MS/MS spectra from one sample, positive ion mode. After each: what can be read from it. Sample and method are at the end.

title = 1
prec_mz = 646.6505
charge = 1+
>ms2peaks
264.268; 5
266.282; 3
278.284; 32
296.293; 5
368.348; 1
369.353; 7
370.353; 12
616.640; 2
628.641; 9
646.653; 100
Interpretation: Likely formula C43H85NO3 ([M+H-H2O]+, ion C43H84NO2+). RT 541 s.
Assigned peaks: 264.268 = C18H34N+; 278.284 = C19H36N+; 296.293 = C19H38NO+; 616.640 = C42H82NO+ loss of CH2O; 628.641 = C43H82NO+ loss of H2O; 646.653 = C43H84NO2+ precursor

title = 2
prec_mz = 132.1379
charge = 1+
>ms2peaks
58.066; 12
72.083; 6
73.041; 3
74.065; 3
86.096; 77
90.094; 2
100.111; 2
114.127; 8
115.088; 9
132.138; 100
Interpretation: Likely formula C7H17NO ([M+H]+, ion C7H18NO+). RT 528 s.
Assigned peaks: 58.066 = C3H8N+ loss of C4H10O; 86.096 = C5H12N+ loss of C2H6O; 114.127 = C7H16N+ loss of H2O; 132.138 = C7H18NO+ precursor

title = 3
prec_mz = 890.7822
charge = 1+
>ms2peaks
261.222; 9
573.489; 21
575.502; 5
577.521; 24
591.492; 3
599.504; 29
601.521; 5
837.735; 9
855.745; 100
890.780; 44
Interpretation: Likely formula C55H100O7 ([M+NH4]+, ion C55H104NO7+). Class: Glycerolipids. RT 556 s.
Assigned peaks: 261.222 = C18H29O+; 573.489 = C37H65O4+; 575.502 = C37H67O4+; 577.521 = C37H69O4+; 601.521 = C39H69O4+; 837.735 = C55H97O5+ loss of 2 H2O + NH3; 855.745 = C55H99O6+ loss of H2O + NH3; 890.780 = C55H104NO7+ precursor

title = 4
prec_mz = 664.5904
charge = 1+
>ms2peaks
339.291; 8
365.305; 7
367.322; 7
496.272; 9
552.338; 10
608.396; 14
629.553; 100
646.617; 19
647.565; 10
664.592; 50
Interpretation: Likely formula C41H74O5 ([M+NH4]+, ion C41H78NO5+). Class: Glycerolipids. RT 491 s.
Assigned peaks: 339.291 = C21H39O3+; 365.305 = C23H41O3+; 367.322 = C23H43O3+; 629.553 = C41H73O4+ loss of H2O + NH3; 664.592 = C41H78NO5+ precursor

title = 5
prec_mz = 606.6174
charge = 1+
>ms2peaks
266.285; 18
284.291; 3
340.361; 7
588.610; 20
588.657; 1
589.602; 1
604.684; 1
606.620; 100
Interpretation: Ion formula C40H80NO2+; adduct and structure open. Class: Sphingolipids. RT 515 s.
Assigned peaks: 266.285 = C18H36N+; 588.610 = C40H78NO+ loss of H2O; 606.620 = C40H80NO2+ precursor
Chance of each structure for C40H79NO2 [M+H]+: N-[(E,2S,3R)-3-hydroxyoctadec-4-en-2-yl]docosanamide, CCCCCCCCCCCCCC=CC(O)C(C)NC(=O)CCCCCCCCCCCCCCCCCCCCC (0.43); CCCCCCCCCCCCCC=CC(O)CCNC(=O)CCCCCCCCCCCCCCCCCCCCC (in silico) (0.03); CCCCCCCCCCCCCC=CCC(CO)NC(=O)CCCCCCCCCCCCCCCCCCCCC (in silico) (0.03); something else (0.51)

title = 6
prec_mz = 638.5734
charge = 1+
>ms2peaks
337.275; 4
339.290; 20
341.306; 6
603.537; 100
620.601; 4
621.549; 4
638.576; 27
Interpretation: Likely formula C39H72O5 ([M+NH4]+, ion C39H76NO5+). Class: Glycerolipids. RT 491 s.
Assigned peaks: 339.290 = C21H39O3+; 341.306 = C21H41O3+; 603.537 = C39H71O4+ loss of H2O + NH3; 638.576 = C39H76NO5+ precursor

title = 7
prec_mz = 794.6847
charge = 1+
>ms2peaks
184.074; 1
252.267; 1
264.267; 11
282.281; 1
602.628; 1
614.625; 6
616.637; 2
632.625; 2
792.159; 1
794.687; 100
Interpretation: Likely formula C48H93NO8 ([M+H-H2O]+, ion C48H92NO7+). RT 503 s.
Assigned peaks: 184.074 = C9H12O4+•; 264.267 = C18H34N+; 614.625 = C42H80NO+ loss of C6H12O6; 616.637 = C42H82NO+ loss of C6H10O6; 632.625 = C46H80+•; 794.687 = C48H92NO7+ precursor

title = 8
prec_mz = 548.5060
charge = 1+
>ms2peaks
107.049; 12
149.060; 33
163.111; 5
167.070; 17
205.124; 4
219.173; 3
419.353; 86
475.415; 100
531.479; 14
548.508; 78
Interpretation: Ion formula C35H66NO3+; adduct and structure open. Class: Fatty Acyls. RT 490 s.
Assigned peaks: 107.049 = C7H7O+; 149.060 = C9H9O2+; 163.111 = C11H15O+; 167.070 = C9H11O3+; 419.353 = C27H47O3+ loss of C8H19N; 475.415 = C31H55O3+ loss of C4H11N; 531.479 = C35H63O3+ loss of NH3; 548.508 = C35H66NO3+ precursor

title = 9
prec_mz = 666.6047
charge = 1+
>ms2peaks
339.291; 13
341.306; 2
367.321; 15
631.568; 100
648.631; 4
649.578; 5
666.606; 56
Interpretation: Likely formula C41H76O5 ([M+NH4]+, ion C41H80NO5+). RT 511 s.
Assigned peaks: 339.291 = C21H39O3+; 367.321 = C23H43O3+; 631.568 = C41H75O4+ loss of H2O + NH3; 649.578 = C41H77O5+ loss of NH3; 666.606 = C41H80NO5+ precursor

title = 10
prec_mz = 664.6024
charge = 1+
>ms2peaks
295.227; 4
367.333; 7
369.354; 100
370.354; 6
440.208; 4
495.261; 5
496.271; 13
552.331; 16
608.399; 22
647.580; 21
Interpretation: cholesteryl ester; CE 18:3; C45H74O2; [M+NH4]+. RT 557 s.
Assigned peaks: 369.354 = C27H45+; 647.580 = C45H75O2+ loss of NH3

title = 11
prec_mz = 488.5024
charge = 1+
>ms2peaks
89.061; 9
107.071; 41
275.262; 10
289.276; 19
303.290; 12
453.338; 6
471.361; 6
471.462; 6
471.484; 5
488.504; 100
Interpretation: Likely formula C30H62O3 ([M+NH4]+, ion C30H66NO3+). Class: Organooxygen compounds. RT 482 s.
Assigned peaks: 107.071 = C4H11O3+; 289.276 = C17H37O3+ loss of C13H29N; 303.290 = C18H39O3+ loss of C12H27N; 488.504 = C30H66NO3+ precursor
Chance of each structure for C30H62O3 [M+NH4]+: 1-[2-(2-tridecoxyethoxy)ethoxy]tridecane, CCCCCCCCCCCCCOCCOCCOCCCCCCCCCCCCC (0.22); 1-[2-(2-dodecoxyethoxy)ethoxy]tetradecane, CCCCCCCCCCCCCCOCCOCCOCCCCCCCCCCCC (0.09); CCCCCCCCCCCCCCCCCCCCCCCCCCOCCOCCO (in silico) (0.04); something else (0.65)

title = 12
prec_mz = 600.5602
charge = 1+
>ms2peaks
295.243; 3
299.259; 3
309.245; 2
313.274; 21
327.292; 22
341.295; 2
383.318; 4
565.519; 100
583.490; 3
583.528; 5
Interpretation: Formula only (level 4): ion C36H74NO5+; adduct uncertain. RT 484 s.
Assigned peaks: 313.274 = C19H37O3+; 327.292 = C23H37N+•; 565.519 = C36H69O4+ loss of H2O + NH3; 583.528 = C36H71O5+ loss of NH3

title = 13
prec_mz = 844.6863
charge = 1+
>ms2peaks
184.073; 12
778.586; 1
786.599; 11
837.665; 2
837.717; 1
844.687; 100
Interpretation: Lipid: PC 40:1 (C48H94NO8P, [M+H]+). Only the total of carbons and double bonds is known. RT 510 s.
Assigned peaks: 184.073 = C5H15NO4P+; 786.599 = C44H85NO8P+ loss of C4H10; 844.687 = C48H95NO8P+ precursor

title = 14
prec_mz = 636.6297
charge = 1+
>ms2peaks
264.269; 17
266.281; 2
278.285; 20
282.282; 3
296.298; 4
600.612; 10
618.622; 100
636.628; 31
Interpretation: Likely formula C41H81NO3 ([M+H]+, ion C41H82NO3+). RT 516 s.
Assigned peaks: 264.269 = C18H34N+; 278.285 = C19H36N+; 600.612 = C41H78NO+ loss of 2 H2O; 618.622 = C41H80NO2+ loss of H2O; 636.628 = C41H82NO3+ precursor

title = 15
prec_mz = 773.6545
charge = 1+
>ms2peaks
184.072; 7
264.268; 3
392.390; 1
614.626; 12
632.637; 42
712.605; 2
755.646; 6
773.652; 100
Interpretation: Ion formula C44H90N2O6P+; adduct and structure open. Class: Organic phosphoric acids and derivatives. RT 499 s.
Assigned peaks: 184.072 = C5H15NO4P+; 264.268 = C18H34N+; 614.626 = C42H80NO+ loss of C2H10NO5P; 632.637 = C42H82NO2+ loss of C2H8NO4P; 755.646 = C44H88N2O5P+ loss of H2O; 773.652 = C44H90N2O6P+ precursor

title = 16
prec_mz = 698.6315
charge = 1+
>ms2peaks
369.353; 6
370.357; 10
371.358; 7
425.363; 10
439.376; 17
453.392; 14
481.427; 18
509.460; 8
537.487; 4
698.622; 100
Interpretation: Level 3: TG 39:0 | C42H80O6 | [M+NH4]+. RT 554 s.
Assigned peaks: 369.353 = C27H45+; 425.363 = C26H49O4+; 439.376 = C27H51O4+; 453.392 = C28H53O4+; 481.427 = C30H57O4+; 509.460 = C32H61O4+ loss of C10H23NO2; 537.487 = C34H65O4+ loss of C8H19NO2; 698.622 = C42H84NO6+ precursor

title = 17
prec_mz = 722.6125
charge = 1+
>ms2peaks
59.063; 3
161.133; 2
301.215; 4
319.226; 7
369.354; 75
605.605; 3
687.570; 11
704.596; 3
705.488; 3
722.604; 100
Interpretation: Lipid CE 20:4;O2 (C47H76O4, [M+NH4]+); chains and positions are not fixed. RT 509 s.
Assigned peaks: 301.215 = C20H29O2+; 319.226 = C20H31O3+; 369.354 = C27H45+; 687.570 = C47H75O3+ loss of H2O + NH3; 722.604 = C47H80NO4+ precursor

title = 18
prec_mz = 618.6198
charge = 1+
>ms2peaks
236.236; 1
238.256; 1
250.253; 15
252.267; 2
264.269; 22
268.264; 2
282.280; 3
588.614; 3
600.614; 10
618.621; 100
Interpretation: Lipid: Cer 41:1;O2 (C41H81NO3, [M+H-H2O]+). RT 523 s.
Assigned peaks: 236.236 = C16H30N+; 250.253 = C17H32N+; 264.269 = C18H34N+; 268.264 = C17H34NO+; 282.280 = C18H36NO+; 618.621 = C41H80NO2+ precursor

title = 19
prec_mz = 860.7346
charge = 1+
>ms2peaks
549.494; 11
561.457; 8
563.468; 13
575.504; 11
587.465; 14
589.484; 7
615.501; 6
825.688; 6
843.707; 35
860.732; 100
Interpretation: Ion formula C53H98NO7+; adduct and structure open. RT 544 s.
Assigned peaks: 563.468 = C35H63O5+; 575.504 = C37H67O4+; 587.465 = C37H63O5+; 589.484 = C37H65O5+; 615.501 = C39H67O5+; 843.707 = C53H95O7+ loss of NH3; 860.732 = C53H98NO7+ precursor

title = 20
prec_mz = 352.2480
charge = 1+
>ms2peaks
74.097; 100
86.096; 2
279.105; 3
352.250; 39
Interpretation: Ion formula C20H34NO4+; adduct and structure open. RT 533 s.
Assigned peaks: 74.097 = C4H12N+; 352.250 = C20H34NO4+ precursor

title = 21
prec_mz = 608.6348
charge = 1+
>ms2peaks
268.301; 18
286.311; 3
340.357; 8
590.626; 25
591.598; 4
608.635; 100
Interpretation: Likely formula C40H81NO2 ([M+H]+, ion C40H82NO2+). RT 536 s.
Assigned peaks: 268.301 = C18H38N+; 286.311 = C18H40NO+; 340.357 = C22H46NO+; 590.626 = C40H80NO+ loss of H2O; 608.635 = C40H82NO2+ precursor
Chance of each structure for C40H81NO2 [M+H]+: N-[(2S,3R)-3-hydroxyoctadecan-2-yl]docosanamide, CCCCCCCCCCCCCCCCCCCCCC(=O)NC(C)C(O)CCCCCCCCCCCCCCC (0.30); CCCCCCCCCCCCCCCCCCCCCC(=O)NC(CO)CCCCCCCCCCCCCCCC (in silico) (0.05); something else (0.65)

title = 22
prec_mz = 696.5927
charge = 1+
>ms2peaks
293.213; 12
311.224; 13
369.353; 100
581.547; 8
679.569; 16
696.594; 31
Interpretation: Likely formula C45H74O4 ([M+NH4]+, ion C45H78NO4+). RT 526 s.
Assigned peaks: 293.213 = C21H27N+•; 311.224 = C21H29NO+•; 369.353 = C27H45+; 679.569 = C45H75O4+ loss of NH3; 696.594 = C45H78NO4+ precursor

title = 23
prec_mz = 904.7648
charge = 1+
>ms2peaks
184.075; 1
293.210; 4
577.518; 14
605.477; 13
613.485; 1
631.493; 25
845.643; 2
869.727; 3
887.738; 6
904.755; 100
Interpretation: [M+NH4]+ of C55H98O8. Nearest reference: TG 52:4;O2; the fit is partial. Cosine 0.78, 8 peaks. RT 540 s.
Assigned peaks: 184.075 = C12H10NO+; 293.210 = C18H29O3+; 577.518 = C37H69O4+; 605.477 = C37H65O6+; 631.493 = C39H67O6+; 904.755 = C55H102NO8+ precursor

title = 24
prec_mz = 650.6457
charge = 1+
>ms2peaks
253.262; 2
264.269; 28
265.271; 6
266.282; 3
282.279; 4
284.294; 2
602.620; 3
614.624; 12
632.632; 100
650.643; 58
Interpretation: Likely formula C42H83NO3 ([M+H]+, ion C42H84NO3+). RT 503 s.
Assigned peaks: 264.269 = C18H34N+; 614.624 = C42H80NO+ loss of 2 H2O; 632.632 = C42H82NO2+ loss of H2O; 650.643 = C42H84NO3+ precursor

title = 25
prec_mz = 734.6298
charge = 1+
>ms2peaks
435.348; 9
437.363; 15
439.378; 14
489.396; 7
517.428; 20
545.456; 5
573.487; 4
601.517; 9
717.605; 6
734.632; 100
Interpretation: Lipid: TG 42:3 (C45H80O6, [M+NH4]+). RT 536 s.
Assigned peaks: 435.348 = C27H47O4+; 437.363 = C27H49O4+; 439.378 = C27H51O4+; 489.396 = C31H53O4+; 517.428 = C33H57O4+; 545.456 = C35H61O4+ loss of C10H23NO2; 573.487 = C37H65O4+ loss of C8H19NO2; 601.517 = C39H69O4+ loss of C6H15NO2; 717.605 = C45H81O6+ loss of NH3; 734.632 = C45H84NO6+ precursor

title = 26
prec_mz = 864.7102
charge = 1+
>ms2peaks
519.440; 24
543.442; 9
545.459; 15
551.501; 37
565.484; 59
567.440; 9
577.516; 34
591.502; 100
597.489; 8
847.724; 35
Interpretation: Ion formula C55H94NO6+; adduct and structure open. RT 568 s.
Assigned peaks: 519.440 = C33H59O4+; 543.442 = C35H59O4+; 545.459 = C35H61O4+; 551.501 = C35H67O4+; 565.484 = C35H65O5+; 567.440 = C37H59O4+; 577.516 = C37H69O4+; 597.489 = C39H65O4+

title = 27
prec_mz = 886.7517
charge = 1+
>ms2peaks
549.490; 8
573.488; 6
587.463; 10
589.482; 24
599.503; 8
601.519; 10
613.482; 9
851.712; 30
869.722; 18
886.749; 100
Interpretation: Ion formula C55H100NO7+; adduct and structure open. RT 544 s.
Assigned peaks: 573.488 = C37H65O4+; 589.482 = C37H65O5+; 599.503 = C39H67O4+; 601.519 = C39H69O4+; 613.482 = C39H65O5+; 851.712 = C55H95O6+ loss of H2O + NH3; 869.722 = C55H97O7+ loss of NH3; 886.749 = C55H100NO7+ precursor

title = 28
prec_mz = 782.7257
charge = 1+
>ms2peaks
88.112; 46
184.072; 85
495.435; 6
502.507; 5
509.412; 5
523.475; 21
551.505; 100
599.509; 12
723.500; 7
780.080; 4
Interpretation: The ion is best explained as C48H96NO6+. RT 567 s.
Assigned peaks: 88.112 = C5H14N+; 184.072 = C9H12O4+•; 523.475 = C33H63O4+; 551.505 = C35H67O4+

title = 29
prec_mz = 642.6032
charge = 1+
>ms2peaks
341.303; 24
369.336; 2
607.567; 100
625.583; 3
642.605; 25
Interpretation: Fragments are those of a diacylglycerol. Mass fits DG 18:0_18:0, C39H76O5, as [M+NH4]+. RT 531 s.
Assigned peaks: 607.567 = C39H75O4+ loss of H2O + NH3; 642.605 = C39H80NO5+ precursor

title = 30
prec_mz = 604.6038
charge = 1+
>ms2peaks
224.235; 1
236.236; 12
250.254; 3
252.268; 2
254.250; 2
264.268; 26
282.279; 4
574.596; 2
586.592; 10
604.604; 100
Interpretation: Ion formula C40H78NO2+; adduct and structure open. RT 508 s.
Assigned peaks: 236.236 = C16H30N+; 250.254 = C17H32N+; 252.268 = C17H34N+; 264.268 = C18H34N+; 282.279 = C18H36NO+; 586.592 = C40H76NO+ loss of H2O; 604.604 = C40H78NO2+ precursor

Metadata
Method: reversed-phase LC-MS positive mode QTOF
Run type: pooled QC
Data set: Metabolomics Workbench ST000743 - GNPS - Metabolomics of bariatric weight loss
